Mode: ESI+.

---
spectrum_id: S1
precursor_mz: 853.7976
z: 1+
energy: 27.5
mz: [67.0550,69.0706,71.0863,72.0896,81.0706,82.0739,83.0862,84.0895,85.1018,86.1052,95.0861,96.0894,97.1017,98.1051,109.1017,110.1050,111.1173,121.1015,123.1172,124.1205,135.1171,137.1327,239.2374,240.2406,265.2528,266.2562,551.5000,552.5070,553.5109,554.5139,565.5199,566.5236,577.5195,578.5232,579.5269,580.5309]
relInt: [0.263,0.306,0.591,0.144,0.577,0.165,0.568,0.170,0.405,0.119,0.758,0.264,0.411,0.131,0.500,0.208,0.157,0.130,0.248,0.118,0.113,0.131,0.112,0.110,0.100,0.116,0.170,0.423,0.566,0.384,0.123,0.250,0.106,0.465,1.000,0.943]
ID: Composition C52H105N2O6+; not identified further. This ion alone may not settle the call. tR 22.3 min.
Annotated peaks: 67.0550 C5H7+ | 69.0706 C5H9+ | 71.0863 C5H11+ | 81.0706 C6H9+ | 83.0862 C6H11+ | 85.1018 C6H13+ | 95.0861 C7H11+ | 97.1017 C7H13+ | 109.1017 C8H13+ | 111.1173 C8H15+ | 239.2374 C16H31O+ | 565.5199 C36H69O4+ | 577.5195 C32H69N2O6+ | 580.5309 C36H70NO4+

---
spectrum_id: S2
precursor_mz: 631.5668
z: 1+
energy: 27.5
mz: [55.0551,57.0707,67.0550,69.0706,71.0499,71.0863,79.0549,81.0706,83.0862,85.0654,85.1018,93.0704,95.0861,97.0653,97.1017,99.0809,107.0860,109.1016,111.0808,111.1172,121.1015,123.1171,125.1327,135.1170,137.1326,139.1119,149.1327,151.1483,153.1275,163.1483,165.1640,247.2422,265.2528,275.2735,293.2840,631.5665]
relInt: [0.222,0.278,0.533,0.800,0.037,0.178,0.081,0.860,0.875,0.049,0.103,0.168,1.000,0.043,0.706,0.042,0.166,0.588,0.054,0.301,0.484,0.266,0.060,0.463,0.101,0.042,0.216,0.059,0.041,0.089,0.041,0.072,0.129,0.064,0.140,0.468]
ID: Composition C41H75O4+; not identified further. tR 22.3 min.
Annotated peaks: 55.0551 C4H7+ | 57.0707 C4H9+ | 67.0550 C5H7+ | 69.0706 C5H9+ | 71.0863 C5H11+ | 79.0549 C6H7+ | 81.0706 C6H9+ | 83.0862 C6H11+ | 85.0654 C5H9O+ | 85.1018 C6H13+ | 93.0704 C7H9+ | 95.0861 C7H11+ | 97.0653 C6H9O+ | 97.1017 C7H13+ | 99.0809 C6H11O+ | 107.0860 C8H11+ | 109.1016 C8H13+ | 111.0808 C7H11O+ | 111.1172 C8H15+ | 125.1327 C9H17+ | 139.1119 C9H15O+ | 151.1483 C11H19+ | 153.1275 C10H17O+ | 163.1483 C12H19+ | 165.1640 C12H21+ | 631.5665 precursor

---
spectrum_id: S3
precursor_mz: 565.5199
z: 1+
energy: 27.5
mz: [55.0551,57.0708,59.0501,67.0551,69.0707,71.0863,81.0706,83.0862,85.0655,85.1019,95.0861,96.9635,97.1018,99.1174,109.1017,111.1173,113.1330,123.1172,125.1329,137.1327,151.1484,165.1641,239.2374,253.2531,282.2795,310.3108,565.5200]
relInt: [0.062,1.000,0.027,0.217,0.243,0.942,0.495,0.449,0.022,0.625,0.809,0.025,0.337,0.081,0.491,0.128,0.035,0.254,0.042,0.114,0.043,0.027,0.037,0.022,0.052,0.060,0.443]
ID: Best ion formula, uncertain: C36H69O4+. tR 22.3 min.
Annotated peaks: 55.0551 C4H7+ | 57.0708 C4H9+ | 67.0551 C5H7+ | 69.0707 C5H9+ | 71.0863 C5H11+ | 81.0706 C6H9+ | 83.0862 C6H11+ | 85.1019 C6H13+ | 95.0861 C7H11+ | 97.1018 C7H13+ | 99.1174 C7H15+ | 109.1017 C8H13+ | 111.1173 C8H15+ | 125.1329 C9H17+ | 151.1484 C11H19+ | 565.5200 precursor

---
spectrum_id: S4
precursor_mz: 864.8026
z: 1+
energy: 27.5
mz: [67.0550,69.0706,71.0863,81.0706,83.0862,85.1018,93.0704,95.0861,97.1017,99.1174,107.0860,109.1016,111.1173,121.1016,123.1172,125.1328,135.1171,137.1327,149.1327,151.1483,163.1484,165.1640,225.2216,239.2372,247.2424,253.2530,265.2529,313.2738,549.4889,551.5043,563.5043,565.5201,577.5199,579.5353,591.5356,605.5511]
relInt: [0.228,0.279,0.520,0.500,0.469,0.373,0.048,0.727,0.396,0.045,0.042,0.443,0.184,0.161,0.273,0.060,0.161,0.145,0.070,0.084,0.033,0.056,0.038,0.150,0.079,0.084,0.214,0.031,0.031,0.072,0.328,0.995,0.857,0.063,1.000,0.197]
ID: Level 3: TG 51:1 | C54H102O6 | [M+NH4]+. tR 22.3 min.
Annotated peaks: 67.0550 C5H7+ | 69.0706 C5H9+ | 71.0863 C5H11+ | 81.0706 C6H9+ | 83.0862 C6H11+ | 85.1018 C6H13+ | 93.0704 C7H9+ | 95.0861 C7H11+ | 97.1017 C7H13+ | 99.1174 C7H15+ | 107.0860 C8H11+ | 109.1016 C8H13+ | 111.1173 C8H15+ | 125.1328 C9H17+ | 151.1483 C11H19+ | 165.1640 C12H21+ | 239.2372 C16H31O+ | 247.2424 C18H31+ | 253.2530 C17H33O+ | 265.2529 C18H33O+ | 551.5043 C35H67O4+ | 563.5043 C36H67O4+ | 565.5201 C36H69O4+ | 577.5199 C37H69O4+ | 591.5356 C38H71O4+ | 605.5511 C39H73O4+

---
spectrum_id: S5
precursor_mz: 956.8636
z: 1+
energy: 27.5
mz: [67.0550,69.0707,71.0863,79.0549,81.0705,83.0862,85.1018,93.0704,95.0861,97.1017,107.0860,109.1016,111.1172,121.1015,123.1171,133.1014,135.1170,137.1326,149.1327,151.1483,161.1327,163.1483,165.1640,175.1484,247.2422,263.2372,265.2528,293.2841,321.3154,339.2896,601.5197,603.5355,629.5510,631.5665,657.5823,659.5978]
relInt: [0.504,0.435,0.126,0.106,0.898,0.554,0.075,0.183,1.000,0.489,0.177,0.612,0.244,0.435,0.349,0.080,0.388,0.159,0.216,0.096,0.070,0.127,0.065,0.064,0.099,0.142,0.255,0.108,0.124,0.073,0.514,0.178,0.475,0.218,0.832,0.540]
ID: triacylglycerol; TG 58:4; C61H110O6; [M+NH4]+. Sum composition; the individual chains are not resolved. tR 22.4 min.
Annotated peaks: 67.0550 C5H7+ | 69.0707 C5H9+ | 71.0863 C5H11+ | 79.0549 C6H7+ | 81.0705 C6H9+ | 83.0862 C6H11+ | 85.1018 C6H13+ | 93.0704 C7H9+ | 95.0861 C7H11+ | 97.1017 C7H13+ | 107.0860 C8H11+ | 109.1016 C8H13+ | 111.1172 C8H15+ | 133.1014 C10H13+ | 151.1483 C11H19+ | 161.1327 C12H17+ | 163.1483 C12H19+ | 165.1640 C12H21+ | 175.1484 C13H19+ | 247.2422 C18H31+ | 603.5355 C39H71O4+

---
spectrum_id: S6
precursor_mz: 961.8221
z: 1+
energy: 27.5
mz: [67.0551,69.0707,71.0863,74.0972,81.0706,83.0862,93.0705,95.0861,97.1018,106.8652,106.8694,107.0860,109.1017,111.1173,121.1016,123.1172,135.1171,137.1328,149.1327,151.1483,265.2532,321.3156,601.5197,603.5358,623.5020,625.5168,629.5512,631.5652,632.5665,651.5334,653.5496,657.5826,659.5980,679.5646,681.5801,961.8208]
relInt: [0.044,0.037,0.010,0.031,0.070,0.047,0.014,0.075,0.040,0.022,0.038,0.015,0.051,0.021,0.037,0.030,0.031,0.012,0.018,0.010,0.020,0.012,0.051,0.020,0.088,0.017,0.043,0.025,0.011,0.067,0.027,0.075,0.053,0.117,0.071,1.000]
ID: Best ion formula, uncertain: C61H110NaO6+. tR 22.4 min.
Annotated peaks: 67.0551 C5H7+ | 69.0707 C5H9+ | 71.0863 C5H11+ | 81.0706 C6H9+ | 83.0862 C6H11+ | 93.0705 C7H9+ | 95.0861 C7H11+ | 97.1018 C7H13+ | 107.0860 C8H11+ | 109.1017 C8H13+ | 111.1173 C8H15+ | 151.1483 C11H19+ | 265.2532 C18H33O+ | 321.3156 C22H41O+ | 601.5197 C37H70NaO4+ | 623.5020 C39H68NaO4+ | 631.5652 C39H76NaO4+ | 651.5334 C41H72NaO4+ | 653.5496 C41H74NaO4+ | 659.5980 C41H80NaO4+ | 679.5646 C43H76NaO4+ | 681.5801 C43H78NaO4+ | 961.8208 precursor

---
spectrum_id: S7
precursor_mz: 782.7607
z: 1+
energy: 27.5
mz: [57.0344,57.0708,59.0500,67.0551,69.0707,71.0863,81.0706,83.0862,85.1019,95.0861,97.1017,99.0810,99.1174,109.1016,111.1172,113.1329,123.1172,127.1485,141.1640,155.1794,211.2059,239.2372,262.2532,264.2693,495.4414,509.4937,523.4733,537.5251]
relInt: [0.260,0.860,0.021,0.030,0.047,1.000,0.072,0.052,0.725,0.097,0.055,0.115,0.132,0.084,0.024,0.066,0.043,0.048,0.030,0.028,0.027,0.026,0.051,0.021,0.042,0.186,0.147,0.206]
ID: Likely formula C49H96O5 ([M+NH4]+, ion C49H100NO5+). tR 22.5 min.
Annotated peaks: 57.0344 C3H5O+ | 57.0708 C4H9+ | 69.0707 C5H9+ | 71.0863 C5H11+ | 81.0706 C6H9+ | 83.0862 C6H11+ | 85.1019 C6H13+ | 95.0861 C7H11+ | 97.1017 C7H13+ | 99.0810 C6H11O+ | 99.1174 C7H15+ | 109.1016 C8H13+ | 113.1329 C8H17+ | 127.1485 C9H19+ | 262.2532 C18H32N+ | 509.4937 C33H65O3+ | 537.5251 C35H69O3+

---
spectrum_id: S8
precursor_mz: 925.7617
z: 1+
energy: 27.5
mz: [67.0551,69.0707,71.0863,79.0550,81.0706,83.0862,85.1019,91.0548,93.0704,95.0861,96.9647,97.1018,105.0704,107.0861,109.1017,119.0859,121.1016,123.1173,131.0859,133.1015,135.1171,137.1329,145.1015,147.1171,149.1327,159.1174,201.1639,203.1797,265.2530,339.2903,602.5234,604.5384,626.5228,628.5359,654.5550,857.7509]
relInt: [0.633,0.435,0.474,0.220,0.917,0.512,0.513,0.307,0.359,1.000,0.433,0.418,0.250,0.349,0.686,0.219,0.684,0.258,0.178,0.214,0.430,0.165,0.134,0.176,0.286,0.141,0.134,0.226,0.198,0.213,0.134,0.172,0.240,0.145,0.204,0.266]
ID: Best ion formula, uncertain: C57H106KO6+. tR 22.5 min.
Annotated peaks: 67.0551 C5H7+ | 69.0707 C5H9+ | 71.0863 C5H11+ | 79.0550 C6H7+ | 81.0706 C6H9+ | 83.0862 C6H11+ | 85.1019 C6H13+ | 91.0548 C7H7+ | 93.0704 C7H9+ | 95.0861 C7H11+ | 97.1018 C7H13+ | 105.0704 C8H9+ | 107.0861 C8H11+ | 109.1017 C8H13+ | 119.0859 C9H11+ | 131.0859 C10H11+ | 133.1015 C10H13+ | 145.1015 C11H13+ | 147.1171 C11H15+ | 159.1174 C12H15+ | 201.1639 C15H21+ | 203.1797 C15H23+ | 265.2530 C18H33O+ | 339.2903 C21H39O3+ | 602.5234 C41H71K+• | 604.5384 C41H73K+•

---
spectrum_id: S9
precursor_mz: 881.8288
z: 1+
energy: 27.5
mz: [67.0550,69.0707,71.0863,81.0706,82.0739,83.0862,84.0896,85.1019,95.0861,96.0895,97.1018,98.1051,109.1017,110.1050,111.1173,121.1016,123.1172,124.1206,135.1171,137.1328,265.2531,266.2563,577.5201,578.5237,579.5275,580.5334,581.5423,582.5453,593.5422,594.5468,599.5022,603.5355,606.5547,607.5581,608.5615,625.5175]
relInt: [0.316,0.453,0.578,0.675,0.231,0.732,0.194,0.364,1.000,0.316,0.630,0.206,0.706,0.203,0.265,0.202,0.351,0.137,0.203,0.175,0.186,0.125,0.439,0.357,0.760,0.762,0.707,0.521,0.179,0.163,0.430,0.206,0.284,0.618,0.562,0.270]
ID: Composition C54H109N2O6+; not identified further. This ion alone may not settle the call. tR 22.5 min.
Annotated peaks: 67.0550 C5H7+ | 69.0707 C5H9+ | 71.0863 C5H11+ | 81.0706 C6H9+ | 83.0862 C6H11+ | 85.1019 C6H13+ | 95.0861 C7H11+ | 97.1018 C7H13+ | 109.1017 C8H13+ | 111.1173 C8H15+ | 265.2531 C18H33O+ | 580.5334 C36H70NO4+ | 594.5468 C37H72NO4+ | 599.5022 C34H67N2O6+ | 603.5355 C34H71N2O6+

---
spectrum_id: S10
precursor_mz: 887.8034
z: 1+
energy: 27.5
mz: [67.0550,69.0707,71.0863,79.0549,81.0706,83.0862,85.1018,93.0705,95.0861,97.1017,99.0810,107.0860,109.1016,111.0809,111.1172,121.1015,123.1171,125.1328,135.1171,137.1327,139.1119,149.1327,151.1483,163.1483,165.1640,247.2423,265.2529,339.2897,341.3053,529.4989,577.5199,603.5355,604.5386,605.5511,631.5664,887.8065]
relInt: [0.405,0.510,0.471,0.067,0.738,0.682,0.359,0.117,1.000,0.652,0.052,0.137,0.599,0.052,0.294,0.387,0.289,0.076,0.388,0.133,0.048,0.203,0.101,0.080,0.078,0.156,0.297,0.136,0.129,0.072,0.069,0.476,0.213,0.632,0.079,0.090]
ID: Likely formula C57H106O6 ([M+H]+, ion C57H107O6+). Class: Glycerolipids. tR 22.6 min.
Annotated peaks: 67.0550 C5H7+ | 69.0707 C5H9+ | 71.0863 C5H11+ | 79.0549 C6H7+ | 81.0706 C6H9+ | 83.0862 C6H11+ | 85.1018 C6H13+ | 93.0705 C7H9+ | 95.0861 C7H11+ | 97.1017 C7H13+ | 99.0810 C6H11O+ | 107.0860 C8H11+ | 109.1016 C8H13+ | 111.0809 C7H11O+ | 111.1172 C8H15+ | 125.1328 C9H17+ | 139.1119 C9H15O+ | 151.1483 C11H19+ | 163.1483 C12H19+ | 165.1640 C12H21+ | 247.2423 C18H31+ | 265.2529 C18H33O+ | 529.4989 C36H65O2+ | 577.5199 C37H69O4+ | 603.5355 C39H71O4+ | 605.5511 C39H73O4+ | 887.8065 precursor

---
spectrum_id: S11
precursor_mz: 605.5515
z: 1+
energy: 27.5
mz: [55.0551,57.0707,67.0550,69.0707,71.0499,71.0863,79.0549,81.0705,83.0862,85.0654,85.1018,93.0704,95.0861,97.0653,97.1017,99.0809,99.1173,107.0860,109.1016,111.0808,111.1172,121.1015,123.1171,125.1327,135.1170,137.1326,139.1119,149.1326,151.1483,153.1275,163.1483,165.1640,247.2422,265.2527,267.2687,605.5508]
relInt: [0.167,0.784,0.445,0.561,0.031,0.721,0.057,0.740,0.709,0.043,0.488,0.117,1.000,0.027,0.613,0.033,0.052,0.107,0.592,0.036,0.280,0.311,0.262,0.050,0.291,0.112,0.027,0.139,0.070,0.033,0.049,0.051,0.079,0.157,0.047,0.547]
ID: Composition C39H73O4+; not identified further. tR 22.7 min.
Annotated peaks: 55.0551 C4H7+ | 57.0707 C4H9+ | 67.0550 C5H7+ | 69.0707 C5H9+ | 71.0863 C5H11+ | 79.0549 C6H7+ | 81.0705 C6H9+ | 83.0862 C6H11+ | 85.0654 C5H9O+ | 85.1018 C6H13+ | 93.0704 C7H9+ | 95.0861 C7H11+ | 97.1017 C7H13+ | 99.1173 C7H15+ | 107.0860 C8H11+ | 109.1016 C8H13+ | 111.1172 C8H15+ | 125.1327 C9H17+ | 151.1483 C11H19+ | 163.1483 C12H19+ | 165.1640 C12H21+ | 267.2687 C18H35O+ | 605.5508 precursor

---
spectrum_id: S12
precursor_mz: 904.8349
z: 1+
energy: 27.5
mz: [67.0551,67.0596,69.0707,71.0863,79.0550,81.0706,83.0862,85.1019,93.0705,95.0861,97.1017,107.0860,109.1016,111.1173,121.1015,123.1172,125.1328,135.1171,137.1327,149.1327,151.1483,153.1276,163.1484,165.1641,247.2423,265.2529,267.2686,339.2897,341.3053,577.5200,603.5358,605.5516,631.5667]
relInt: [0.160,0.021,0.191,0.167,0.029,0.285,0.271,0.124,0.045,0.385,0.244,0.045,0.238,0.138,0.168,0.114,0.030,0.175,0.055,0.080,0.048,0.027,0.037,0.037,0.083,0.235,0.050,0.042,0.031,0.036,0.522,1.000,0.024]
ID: triacylglycerol; TG 54:2; C57H106O6; [M+NH4]+. Only the total of carbons and double bonds is known. tR 22.7 min.
Annotated peaks: 67.0551 C5H7+ | 69.0707 C5H9+ | 71.0863 C5H11+ | 81.0706 C6H9+ | 83.0862 C6H11+ | 85.1019 C6H13+ | 93.0705 C7H9+ | 95.0861 C7H11+ | 97.1017 C7H13+ | 107.0860 C8H11+ | 109.1016 C8H13+ | 111.1173 C8H15+ | 151.1483 C11H19+ | 247.2423 C18H31+ | 265.2529 C18H33O+ | 267.2686 C18H35O+ | 603.5358 C39H71O4+ | 605.5516 C39H73O4+

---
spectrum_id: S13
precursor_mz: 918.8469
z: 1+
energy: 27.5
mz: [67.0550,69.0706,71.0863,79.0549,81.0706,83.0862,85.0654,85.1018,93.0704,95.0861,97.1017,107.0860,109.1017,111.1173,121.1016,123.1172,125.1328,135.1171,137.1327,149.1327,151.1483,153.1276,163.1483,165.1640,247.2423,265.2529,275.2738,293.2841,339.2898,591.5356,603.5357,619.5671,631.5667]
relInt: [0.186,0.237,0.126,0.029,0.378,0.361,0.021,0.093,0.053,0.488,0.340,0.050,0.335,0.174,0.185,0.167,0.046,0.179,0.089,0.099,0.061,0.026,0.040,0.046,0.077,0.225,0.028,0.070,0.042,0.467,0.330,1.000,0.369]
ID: [M+NH4]+ of TG 55:2, C58H108O6 (rule-based lipid annotation). Only the total of carbons and double bonds is known. tR 22.7 min.
Annotated peaks: 67.0550 C5H7+ | 69.0706 C5H9+ | 71.0863 C5H11+ | 81.0706 C6H9+ | 83.0862 C6H11+ | 85.1018 C6H13+ | 93.0704 C7H9+ | 95.0861 C7H11+ | 97.1017 C7H13+ | 107.0860 C8H11+ | 109.1017 C8H13+ | 111.1173 C8H15+ | 125.1328 C9H17+ | 151.1483 C11H19+ | 163.1483 C12H19+ | 165.1640 C12H21+ | 247.2423 C18H31+ | 265.2529 C18H33O+ | 339.2898 C21H39O3+ | 591.5356 C38H71O4+ | 603.5357 C39H71O4+ | 619.5671 C40H75O4+

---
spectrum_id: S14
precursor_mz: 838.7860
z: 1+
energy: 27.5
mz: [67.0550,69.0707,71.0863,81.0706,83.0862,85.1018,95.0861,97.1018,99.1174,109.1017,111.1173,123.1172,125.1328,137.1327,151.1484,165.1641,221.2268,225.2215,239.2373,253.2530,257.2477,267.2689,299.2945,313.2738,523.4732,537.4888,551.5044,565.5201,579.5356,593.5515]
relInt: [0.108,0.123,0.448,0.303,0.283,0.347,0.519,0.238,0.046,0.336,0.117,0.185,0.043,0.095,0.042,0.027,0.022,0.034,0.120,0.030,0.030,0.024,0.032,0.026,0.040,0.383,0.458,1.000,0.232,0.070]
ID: Level 3: TG 49:0 | C52H100O6 | [M+NH4]+. Sum composition; the individual chains are not resolved. tR 22.8 min.
Annotated peaks: 67.0550 C5H7+ | 69.0707 C5H9+ | 71.0863 C5H11+ | 81.0706 C6H9+ | 83.0862 C6H11+ | 85.1018 C6H13+ | 95.0861 C7H11+ | 97.1018 C7H13+ | 99.1174 C7H15+ | 109.1017 C8H13+ | 111.1173 C8H15+ | 125.1328 C9H17+ | 151.1484 C11H19+ | 239.2373 C16H31O+ | 523.4732 C33H63O4+ | 537.4888 C34H65O4+ | 551.5044 C35H67O4+ | 565.5201 C36H69O4+ | 579.5356 C37H71O4+ | 593.5515 C38H73O4+

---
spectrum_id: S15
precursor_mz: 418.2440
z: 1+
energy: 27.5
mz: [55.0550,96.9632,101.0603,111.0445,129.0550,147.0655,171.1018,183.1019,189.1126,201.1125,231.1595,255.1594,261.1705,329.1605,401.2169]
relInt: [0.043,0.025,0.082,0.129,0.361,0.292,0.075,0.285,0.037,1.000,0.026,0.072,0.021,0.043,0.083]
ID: C20H32O8, [M+NH4]+: (AA-BD)2 cylic or an isomer (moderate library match). O=C1CCCCC(=O)OCCCCOC(=O)CCCCC(=O)OCCCCO1. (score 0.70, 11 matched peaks). tR 22.8 min.
Annotated peaks: 55.0550 C4H7+ | 101.0603 C5H9O2+ | 111.0445 C6H7O2+ | 129.0550 C6H9O3+ | 147.0655 C6H11O4+ | 183.1019 C10H15O3+ | 201.1125 C10H17O4+ | 255.1594 C14H23O4+

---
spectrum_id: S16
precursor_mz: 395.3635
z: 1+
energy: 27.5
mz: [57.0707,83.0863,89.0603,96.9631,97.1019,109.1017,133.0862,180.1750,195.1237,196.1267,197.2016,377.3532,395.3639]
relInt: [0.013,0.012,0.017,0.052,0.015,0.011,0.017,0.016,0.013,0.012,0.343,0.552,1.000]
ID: Best ion formula, uncertain: C24H47N2O2+. tR 22.8 min.
Annotated peaks: 197.2016 C12H25N2+ | 377.3532 C24H45N2O+ | 395.3639 precursor

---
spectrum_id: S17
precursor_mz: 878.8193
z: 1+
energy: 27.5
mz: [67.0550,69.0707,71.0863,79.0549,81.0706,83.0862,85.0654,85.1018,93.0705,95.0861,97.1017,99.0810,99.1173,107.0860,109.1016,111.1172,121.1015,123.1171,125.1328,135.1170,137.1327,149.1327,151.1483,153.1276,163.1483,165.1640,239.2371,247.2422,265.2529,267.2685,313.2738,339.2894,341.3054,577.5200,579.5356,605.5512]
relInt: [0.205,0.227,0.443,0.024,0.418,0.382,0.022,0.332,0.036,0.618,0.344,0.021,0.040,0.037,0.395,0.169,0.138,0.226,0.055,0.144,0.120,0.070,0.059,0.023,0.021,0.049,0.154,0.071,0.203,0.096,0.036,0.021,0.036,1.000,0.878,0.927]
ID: Lipid: TG 52:1 (C55H104O6, [M+NH4]+). Sum composition; the individual chains are not resolved. tR 22.9 min.
Annotated peaks: 67.0550 C5H7+ | 69.0707 C5H9+ | 71.0863 C5H11+ | 81.0706 C6H9+ | 83.0862 C6H11+ | 85.1018 C6H13+ | 95.0861 C7H11+ | 97.1017 C7H13+ | 99.1173 C7H15+ | 109.1016 C8H13+ | 111.1172 C8H15+ | 125.1328 C9H17+ | 151.1483 C11H19+ | 165.1640 C12H21+ | 239.2371 C16H31O+ | 247.2422 C18H31+ | 265.2529 C18H33O+ | 577.5200 C37H69O4+ | 579.5356 C37H71O4+ | 605.5512 C39H73O4+

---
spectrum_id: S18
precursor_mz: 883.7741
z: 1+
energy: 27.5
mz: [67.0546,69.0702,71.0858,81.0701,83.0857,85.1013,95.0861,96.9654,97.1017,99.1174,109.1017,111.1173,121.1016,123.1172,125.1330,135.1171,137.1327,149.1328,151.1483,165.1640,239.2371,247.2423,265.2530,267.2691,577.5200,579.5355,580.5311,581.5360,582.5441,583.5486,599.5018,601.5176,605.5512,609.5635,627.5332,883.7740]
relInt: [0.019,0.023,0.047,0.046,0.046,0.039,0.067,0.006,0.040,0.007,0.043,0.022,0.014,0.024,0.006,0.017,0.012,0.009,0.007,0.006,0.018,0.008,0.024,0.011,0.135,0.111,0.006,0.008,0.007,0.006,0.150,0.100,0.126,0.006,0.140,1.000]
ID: Likely formula C55H104O6 ([M+Na]+, ion C55H104NaO6+). tR 22.9 min.
Annotated peaks: 67.0546 C5H7+ | 69.0702 C5H9+ | 71.0858 C5H11+ | 81.0701 C6H9+ | 83.0857 C6H11+ | 85.1013 C6H13+ | 95.0861 C7H11+ | 97.1017 C7H13+ | 99.1174 C7H15+ | 109.1017 C8H13+ | 111.1173 C8H15+ | 151.1483 C11H19+ | 239.2371 C16H31O+ | 247.2423 C18H31+ | 265.2530 C18H33O+ | 267.2691 C18H35O+ | 583.5486 C40H71O2+ | 599.5018 C37H68NaO4+ | 601.5176 C37H70NaO4+ | 627.5332 C39H72NaO4+ | 883.7740 precursor

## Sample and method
Species: Homo sapiens
Instrument: Thermo Q Exactive Orbitrap
Material: adipose tissue
Extract: hexane phase (neutral lipids)
Clinical group: healthy
This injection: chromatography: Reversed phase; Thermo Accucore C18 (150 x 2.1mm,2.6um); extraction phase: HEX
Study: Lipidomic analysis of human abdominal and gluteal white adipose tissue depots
